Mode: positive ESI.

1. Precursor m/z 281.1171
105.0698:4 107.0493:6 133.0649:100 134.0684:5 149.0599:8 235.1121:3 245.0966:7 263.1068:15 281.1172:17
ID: Ion formula C18H17O3+; adduct and structure open. Class: Furanoid lignans. RT 4.2 min.
Ranked candidates for C18H18O4 [M+H-H2O]+: Enterolactone, O=C1OCC(Cc2cccc(O)c2)C1Cc1cccc(O)c1: 30% | something else: 70%

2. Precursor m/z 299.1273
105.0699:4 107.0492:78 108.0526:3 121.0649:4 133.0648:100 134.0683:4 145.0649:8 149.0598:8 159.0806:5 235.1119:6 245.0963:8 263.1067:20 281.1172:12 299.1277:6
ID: C18H18O4, seen as [M+H]+. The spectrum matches Enterolactone, O=C1OCC(Cc2cccc(O)c2)C1Cc1cccc(O)c1 (MSI level 2). (Furanoid lignans). RT 4.2 min.

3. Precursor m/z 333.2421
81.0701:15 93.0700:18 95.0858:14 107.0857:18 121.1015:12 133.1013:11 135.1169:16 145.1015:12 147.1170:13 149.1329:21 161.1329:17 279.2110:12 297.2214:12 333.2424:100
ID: Likely formula C21H32O3 ([M+H]+, ion C21H33O3+). Class: Steroids and steroid derivatives. RT 4.2 min.
Ranked candidates for C21H32O3 [M+H]+: CC12CCC3C(CCC4CC(O)CCC43C)C1CC=C2C(=O)CO (in silico): 10% | Alfaxalone, CC(=O)C1CCC2C3CCC4CC(O)CCC4(C)C3C(=O)CC12C: 7% | CC(=O)C1=CC(O)C2C3CCC4CC(O)CCC4(C)C3CCC12C: 6% | CC(=O)C1CC2C3CCC4CC(O)CCC4(C)C3CCC2(C)C1=O: 4% | CC(=O)C12OC1CC1C3CCC4CC(O)CCC4(C)C3CCC12C: 3% | something else: 70%

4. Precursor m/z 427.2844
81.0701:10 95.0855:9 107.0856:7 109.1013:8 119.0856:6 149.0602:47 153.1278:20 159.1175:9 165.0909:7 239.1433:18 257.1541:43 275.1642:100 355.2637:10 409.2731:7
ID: Ion formula probably C27H39O4+. RT 4.3 min.

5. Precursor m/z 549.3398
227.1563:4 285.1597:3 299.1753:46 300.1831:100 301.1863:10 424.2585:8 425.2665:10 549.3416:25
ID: Not annotated. RT 4.3 min.

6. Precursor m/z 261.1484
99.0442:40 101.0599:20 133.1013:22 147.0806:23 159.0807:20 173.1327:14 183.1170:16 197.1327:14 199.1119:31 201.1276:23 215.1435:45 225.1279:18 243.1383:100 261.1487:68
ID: Ion formula C16H21O3+; adduct and structure open. May be an in-source fragment. RT 4.3 min.

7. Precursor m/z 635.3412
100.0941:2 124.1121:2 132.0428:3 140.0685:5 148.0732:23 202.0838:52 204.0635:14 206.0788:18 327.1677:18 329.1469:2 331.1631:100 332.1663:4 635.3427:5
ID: No annotation. RT 4.3 min.

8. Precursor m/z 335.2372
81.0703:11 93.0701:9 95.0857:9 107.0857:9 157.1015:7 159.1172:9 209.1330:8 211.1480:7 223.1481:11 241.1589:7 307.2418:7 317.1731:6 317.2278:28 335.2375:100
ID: Ion formula C24H31O+; adduct and structure open. May be an in-source fragment. RT 4.3 min.

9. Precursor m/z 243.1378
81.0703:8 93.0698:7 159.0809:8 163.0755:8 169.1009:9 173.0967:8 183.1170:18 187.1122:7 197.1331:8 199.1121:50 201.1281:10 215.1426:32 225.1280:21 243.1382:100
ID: Ion formula C16H19O2+; adduct and structure open. RT 4.3 min.

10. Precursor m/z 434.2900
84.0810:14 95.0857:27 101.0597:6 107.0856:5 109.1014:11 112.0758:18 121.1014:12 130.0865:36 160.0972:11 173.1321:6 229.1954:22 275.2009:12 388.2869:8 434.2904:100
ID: Ion formula C25H40NO5+; adduct and structure open. RT 4.3 min.

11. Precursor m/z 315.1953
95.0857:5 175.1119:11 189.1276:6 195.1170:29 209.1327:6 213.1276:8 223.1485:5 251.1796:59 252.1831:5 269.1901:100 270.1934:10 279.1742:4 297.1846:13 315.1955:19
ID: Ion formula C20H27O3+; adduct and structure open. Class: Prenol lipids. RT 4.4 min.

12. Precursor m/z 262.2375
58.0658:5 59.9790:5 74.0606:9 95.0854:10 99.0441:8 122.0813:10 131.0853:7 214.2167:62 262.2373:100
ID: Ion formula probably C14H32NO3+. RT 4.4 min.

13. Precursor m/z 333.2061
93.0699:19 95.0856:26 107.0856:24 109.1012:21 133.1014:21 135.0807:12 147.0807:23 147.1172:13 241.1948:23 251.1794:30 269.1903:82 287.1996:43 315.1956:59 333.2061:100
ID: Likely formula C20H28O4 ([M+H]+, ion C20H29O4+). RT 4.4 min.

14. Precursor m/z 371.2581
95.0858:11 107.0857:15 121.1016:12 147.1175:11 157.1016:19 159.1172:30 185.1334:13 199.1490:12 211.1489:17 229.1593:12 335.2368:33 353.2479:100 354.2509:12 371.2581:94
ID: Ion formula C24H35O3+; adduct and structure open. Class: Steroids and steroid derivatives. RT 4.4 min.

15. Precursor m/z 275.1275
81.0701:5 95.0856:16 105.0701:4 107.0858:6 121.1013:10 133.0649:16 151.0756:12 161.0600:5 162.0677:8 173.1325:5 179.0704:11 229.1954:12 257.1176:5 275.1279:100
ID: Ion formula C16H19O4+; adduct and structure open. RT 4.4 min.

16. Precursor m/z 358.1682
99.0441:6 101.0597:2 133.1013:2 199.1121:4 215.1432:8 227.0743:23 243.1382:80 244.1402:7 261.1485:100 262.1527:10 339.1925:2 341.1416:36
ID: Ion formula C17H28NO5S+; adduct and structure open. RT 4.4 min.

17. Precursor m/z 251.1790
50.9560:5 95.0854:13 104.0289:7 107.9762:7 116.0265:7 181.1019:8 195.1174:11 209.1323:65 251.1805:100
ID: Ion formula C19H23+; adduct and structure open. RT 4.4 min.

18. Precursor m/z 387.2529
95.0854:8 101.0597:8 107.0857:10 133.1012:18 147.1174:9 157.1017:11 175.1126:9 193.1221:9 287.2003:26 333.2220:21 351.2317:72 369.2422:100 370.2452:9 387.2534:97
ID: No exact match. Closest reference: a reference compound, CC(CCC(=O)O)C1CCC2C3CC(=O)C4CC(O)CCC4(C)C3CCC12C ([M+H-H2O]+ 373.2737), shifted by +13.9793 (+O -H2). 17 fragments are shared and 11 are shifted. Ion formula C24H35O4+. Treat the relationship as a lead only. RT 4.4 min.

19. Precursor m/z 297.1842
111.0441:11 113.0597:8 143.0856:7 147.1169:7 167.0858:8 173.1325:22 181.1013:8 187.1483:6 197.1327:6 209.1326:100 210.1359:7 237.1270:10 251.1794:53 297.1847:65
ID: Likely formula C20H24O2 ([M+H]+, ion C20H25O2+). RT 4.5 min.
Ranked candidates for C20H24O2 [M+H]+: CC(C)c1ccc2c(c1)CCC1C3=C(CCC21C)C(=O)OC3: 44% | something else: 56%

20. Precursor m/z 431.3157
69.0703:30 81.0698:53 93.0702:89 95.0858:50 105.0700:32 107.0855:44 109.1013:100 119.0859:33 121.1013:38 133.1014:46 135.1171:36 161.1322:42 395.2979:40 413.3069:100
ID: Ion formula C27H43O4+; adduct and structure open. RT 4.5 min.
Ranked candidates for C27H42O4 [M+H]+: CC1=C(CCC(C)CO)OC2CC3C4CCC5CC(O)CCC5(C)C4CC(=O)C3(C)C12: 5% | 3beta-hydroxycholest-5-en-7-one-26-oate, CC(CCCC(C)C1CCC2C3C(=O)C=C4CC(O)CCC4(C)C3CCC12C)C(=O)O: 4% | Hecogenin, CC1CCC2(OC1)OC1CC3C4CCC5CC(O)CCC5(C)C4CC(=O)C3(C)C1C2C: 4% | something else: 87%

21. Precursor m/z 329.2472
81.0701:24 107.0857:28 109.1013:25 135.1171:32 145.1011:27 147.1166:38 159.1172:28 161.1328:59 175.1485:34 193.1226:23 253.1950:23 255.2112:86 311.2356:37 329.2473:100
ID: Ion formula C22H33O2+; adduct and structure open. Class: Steroids and steroid derivatives. RT 4.5 min.

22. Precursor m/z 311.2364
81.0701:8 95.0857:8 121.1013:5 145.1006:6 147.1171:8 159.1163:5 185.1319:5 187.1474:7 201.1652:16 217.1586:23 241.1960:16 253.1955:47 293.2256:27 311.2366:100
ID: Ion formula C22H31O+; adduct and structure open. RT 4.5 min.

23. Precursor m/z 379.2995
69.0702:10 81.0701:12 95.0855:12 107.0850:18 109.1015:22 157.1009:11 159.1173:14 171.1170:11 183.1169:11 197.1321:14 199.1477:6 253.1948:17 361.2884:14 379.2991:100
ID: Ion formula C27H39O+; adduct and structure open. Class: Steroids and steroid derivatives. RT 4.5 min.

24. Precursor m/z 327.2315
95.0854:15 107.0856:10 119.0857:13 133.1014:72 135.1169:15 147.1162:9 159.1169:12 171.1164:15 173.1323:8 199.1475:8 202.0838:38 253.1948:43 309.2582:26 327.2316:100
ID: Ion formula C22H31O2+; adduct and structure open. RT 4.5 min.

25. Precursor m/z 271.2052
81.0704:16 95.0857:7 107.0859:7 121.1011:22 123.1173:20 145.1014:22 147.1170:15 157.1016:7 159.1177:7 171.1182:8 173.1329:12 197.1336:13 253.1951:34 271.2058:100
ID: Ion formula C19H27O+; adduct and structure open. RT 4.5 min.

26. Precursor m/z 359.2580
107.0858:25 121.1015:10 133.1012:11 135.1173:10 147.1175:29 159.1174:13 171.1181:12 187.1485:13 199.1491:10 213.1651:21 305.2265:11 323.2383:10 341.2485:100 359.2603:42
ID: Ion formula C23H35O3+; adduct and structure open. RT 4.5 min.

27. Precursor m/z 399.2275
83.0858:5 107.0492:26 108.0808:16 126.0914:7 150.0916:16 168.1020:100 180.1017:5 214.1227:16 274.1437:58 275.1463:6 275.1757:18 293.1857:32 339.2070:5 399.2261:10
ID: Likely formula C23H30N2O4 ([M+H]+, ion C23H31N2O4+). RT 4.6 min.

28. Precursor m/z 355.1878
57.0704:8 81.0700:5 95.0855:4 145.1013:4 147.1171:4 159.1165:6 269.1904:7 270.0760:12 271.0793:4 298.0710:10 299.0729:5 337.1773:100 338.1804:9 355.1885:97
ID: Likely formula C20H28O4 ([M+Na]+, ion C20H28NaO4+). RT 4.6 min.

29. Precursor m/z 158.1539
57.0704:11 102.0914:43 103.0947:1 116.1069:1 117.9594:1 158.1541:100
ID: Likely formula C9H19NO ([M+H]+, ion C9H20NO+). RT 4.6 min.

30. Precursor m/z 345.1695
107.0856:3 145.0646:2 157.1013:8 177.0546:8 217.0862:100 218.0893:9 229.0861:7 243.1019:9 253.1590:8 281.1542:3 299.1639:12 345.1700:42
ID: Ion formula C20H25O5+; adduct and structure open. Class: Prenol lipids. RT 4.6 min.

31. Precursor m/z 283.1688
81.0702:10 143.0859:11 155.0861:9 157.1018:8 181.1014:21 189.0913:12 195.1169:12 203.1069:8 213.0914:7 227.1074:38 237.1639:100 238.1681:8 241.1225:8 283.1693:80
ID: Ion formula C19H23O2+; adduct and structure open. RT 4.6 min.

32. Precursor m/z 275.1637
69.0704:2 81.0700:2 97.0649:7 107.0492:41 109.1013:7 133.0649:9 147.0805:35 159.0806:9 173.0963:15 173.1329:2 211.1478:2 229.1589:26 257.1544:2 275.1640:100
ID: Likely formula C17H22O3 ([M+H]+, ion C17H23O3+). Class: Prenol lipids. RT 4.6 min.
Ranked candidates for C17H22O3 [M+H]+: Podocarpic acid, CC1(C(=O)O)CCCC2(C)c3cc(O)ccc3CCC12: 57% | 13-Hydroxy-8,11,13-podocarpatrien-18-oic acid, CC1(C(=O)O)CCCC2(C)c3ccc(O)cc3CCC12: 9% | CC12CCC(=O)C=C1CCC1C2=CCCC1(C)C(=O)O: 7% | something else: 27%

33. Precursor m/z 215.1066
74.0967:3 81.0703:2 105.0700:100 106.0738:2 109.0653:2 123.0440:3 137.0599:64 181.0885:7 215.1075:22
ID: Ion formula C14H15O2+; adduct and structure open. Class: Stilbenes. RT 4.6 min.

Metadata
Organism: Rattus norvegicus
Acquired on: Q Exactive
Preparation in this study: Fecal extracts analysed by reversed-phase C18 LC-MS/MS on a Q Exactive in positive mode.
Material: feces
Setting: normal light-dark cycle
Treatment: control diet
Project: ONR Primary - Rat - fecal
Repository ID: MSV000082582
